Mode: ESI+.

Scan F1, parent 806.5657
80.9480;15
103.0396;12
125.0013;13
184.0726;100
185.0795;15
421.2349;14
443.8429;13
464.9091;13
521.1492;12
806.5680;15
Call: PC 38:6, C46H80NO8P, [M+H]+; phosphatidylcholine by its class-specific fragments. It comes off at 8.2 min.
Assigned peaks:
- 806.5680 C46H81NO8P+ (precursor)
- 421.2349 C20H38O7P+
- 184.0726 C5H15NO4P+
- 103.0396 C4H7O3+

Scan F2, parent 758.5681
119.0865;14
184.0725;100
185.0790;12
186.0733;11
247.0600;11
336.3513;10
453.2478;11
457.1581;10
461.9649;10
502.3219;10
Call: Level 3: PC 34:2 | C42H80NO8P | [M+H]+. It comes off at 8.6 min.
Assigned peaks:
- 247.0600 C13H11O5+
- 184.0725 C5H15NO4P+
- 119.0865 C9H11+

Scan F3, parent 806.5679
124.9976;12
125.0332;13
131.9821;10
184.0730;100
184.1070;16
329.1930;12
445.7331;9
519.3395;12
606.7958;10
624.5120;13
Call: Level 3: PC 38:6 | C46H80NO8P | [M+H]+. It comes off at 8.8 min.
Assigned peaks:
- 184.0730 C5H15NO4P+

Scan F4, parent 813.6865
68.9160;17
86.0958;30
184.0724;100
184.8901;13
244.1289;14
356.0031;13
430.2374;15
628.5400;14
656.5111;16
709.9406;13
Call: Lipid: SM 42:2;O2 (C47H93N2O6P, [M+H]+). It comes off at 8.8 min.
Assigned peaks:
- 628.5400 C37H75NO4P+
- 184.0724 C5H15NO4P+
- 86.0958 C5H12N+

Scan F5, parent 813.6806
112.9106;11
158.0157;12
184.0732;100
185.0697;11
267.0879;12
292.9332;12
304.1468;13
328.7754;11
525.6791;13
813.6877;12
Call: SM 42:2;O2, C47H93N2O6P, [M+H]+; sphingomyelin by its class-specific fragments. It comes off at 9.2 min.
Assigned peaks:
- 813.6877 C47H94N2O6P+ (precursor)
- 184.0732 C5H15NO4P+

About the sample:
Source: Mus musculus
Instrument: maXis
Run details: a blank or control run
Run details: extract: methanol-water (7:3); material: duodenum tissue; method: C18 reverse phase, ESI positive, maXis impact HD
Dataset: GF vs. SPF Mouse Duodenum
Keywords: duodenum, bile acid, mice
Repository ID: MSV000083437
